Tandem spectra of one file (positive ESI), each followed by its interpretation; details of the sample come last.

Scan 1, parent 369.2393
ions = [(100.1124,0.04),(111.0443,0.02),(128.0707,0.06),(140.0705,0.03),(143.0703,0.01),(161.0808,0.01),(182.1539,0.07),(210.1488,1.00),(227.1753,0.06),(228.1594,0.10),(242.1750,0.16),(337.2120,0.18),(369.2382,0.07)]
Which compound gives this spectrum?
Composition C19H33N2O5+; not identified further. (p = 0.99). Retention time: 580 s.

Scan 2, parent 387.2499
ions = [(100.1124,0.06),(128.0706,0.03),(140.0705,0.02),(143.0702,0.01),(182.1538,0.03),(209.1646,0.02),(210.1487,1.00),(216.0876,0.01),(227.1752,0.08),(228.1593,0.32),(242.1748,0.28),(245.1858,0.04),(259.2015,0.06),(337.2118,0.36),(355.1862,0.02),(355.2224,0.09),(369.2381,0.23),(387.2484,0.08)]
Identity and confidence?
Composition C19H35N2O6+; not identified further. (p = 1.00). Retention time: 577 s.

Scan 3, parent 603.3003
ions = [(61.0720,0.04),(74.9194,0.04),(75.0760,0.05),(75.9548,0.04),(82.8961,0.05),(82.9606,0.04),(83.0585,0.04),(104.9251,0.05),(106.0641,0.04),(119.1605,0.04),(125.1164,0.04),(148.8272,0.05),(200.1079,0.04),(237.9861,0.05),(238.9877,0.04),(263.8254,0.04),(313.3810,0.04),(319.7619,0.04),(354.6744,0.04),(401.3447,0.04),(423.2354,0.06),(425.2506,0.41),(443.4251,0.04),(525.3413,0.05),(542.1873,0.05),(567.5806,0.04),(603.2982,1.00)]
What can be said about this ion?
Unknown. Retention time: 580 s.

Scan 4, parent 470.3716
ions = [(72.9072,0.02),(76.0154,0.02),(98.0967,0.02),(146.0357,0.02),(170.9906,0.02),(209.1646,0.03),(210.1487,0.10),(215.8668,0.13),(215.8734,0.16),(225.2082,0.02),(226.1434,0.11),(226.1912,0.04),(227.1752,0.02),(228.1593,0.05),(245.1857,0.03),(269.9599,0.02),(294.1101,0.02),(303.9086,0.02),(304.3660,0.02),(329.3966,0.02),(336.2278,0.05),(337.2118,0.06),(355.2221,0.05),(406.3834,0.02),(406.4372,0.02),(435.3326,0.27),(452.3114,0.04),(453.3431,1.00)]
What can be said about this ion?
Ion C24H48N5O4+, likely [M+NH4]+ of C24H44N4O4; structure open. (p = 0.90). Retention time: 573 s.
Possible structures for C24H44N4O4 [M+NH4]+ (probability): O=C1CCCCC(=O)NCCCCCCNC(=O)CCCCC(=O)NCCCCCCN1 (22%); O=C1CCCCCNC(=O)CCCCCNC(=O)CCCCCNC(=O)CCCCCN1 (11%); not listed (67%)

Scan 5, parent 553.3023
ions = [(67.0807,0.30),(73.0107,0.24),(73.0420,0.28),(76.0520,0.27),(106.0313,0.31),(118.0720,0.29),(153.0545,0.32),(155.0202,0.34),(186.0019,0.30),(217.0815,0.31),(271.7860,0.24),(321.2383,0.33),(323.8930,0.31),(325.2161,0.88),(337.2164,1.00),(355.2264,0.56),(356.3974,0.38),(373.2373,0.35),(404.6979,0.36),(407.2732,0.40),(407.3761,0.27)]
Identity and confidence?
Unassigned. Retention time: 583 s.

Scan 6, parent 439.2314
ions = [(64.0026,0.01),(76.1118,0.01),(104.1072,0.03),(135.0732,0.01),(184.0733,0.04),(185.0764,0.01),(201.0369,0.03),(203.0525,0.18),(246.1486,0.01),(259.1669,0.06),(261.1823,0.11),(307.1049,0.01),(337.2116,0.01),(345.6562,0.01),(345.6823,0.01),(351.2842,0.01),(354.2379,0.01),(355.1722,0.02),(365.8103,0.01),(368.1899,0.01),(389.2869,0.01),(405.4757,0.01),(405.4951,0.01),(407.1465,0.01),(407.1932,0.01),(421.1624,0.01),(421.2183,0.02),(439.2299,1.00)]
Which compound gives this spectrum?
Ion C21H36NaO8+, likely [M+Na]+ of C21H36O8; structure open. (p = 0.91). Retention time: 581 s.

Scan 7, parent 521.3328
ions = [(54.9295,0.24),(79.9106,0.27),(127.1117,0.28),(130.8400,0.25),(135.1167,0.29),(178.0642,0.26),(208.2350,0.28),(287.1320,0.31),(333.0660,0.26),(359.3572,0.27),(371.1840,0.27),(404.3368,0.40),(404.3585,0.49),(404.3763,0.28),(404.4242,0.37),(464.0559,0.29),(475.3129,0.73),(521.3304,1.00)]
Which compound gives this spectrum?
Not annotated. Retention time: 572 s.

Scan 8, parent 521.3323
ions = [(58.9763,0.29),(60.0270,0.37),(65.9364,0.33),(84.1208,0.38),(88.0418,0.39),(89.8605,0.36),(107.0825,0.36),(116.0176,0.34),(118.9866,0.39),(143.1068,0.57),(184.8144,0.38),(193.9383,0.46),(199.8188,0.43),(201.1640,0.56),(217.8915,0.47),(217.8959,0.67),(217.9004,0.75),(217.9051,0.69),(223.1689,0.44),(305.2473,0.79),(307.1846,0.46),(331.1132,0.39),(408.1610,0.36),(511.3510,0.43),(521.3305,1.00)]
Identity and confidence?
No confident match or formula. Retention time: 591 s.

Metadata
Organism or sample type: Euploea core
Instrument: Q Exactive
Study design: Untargeted metabolomics of a gut segment (midgut, MG1) from the butterfly Euploea core.
Project: Euploeacore ECMG1gutsegment untargeted mzxml
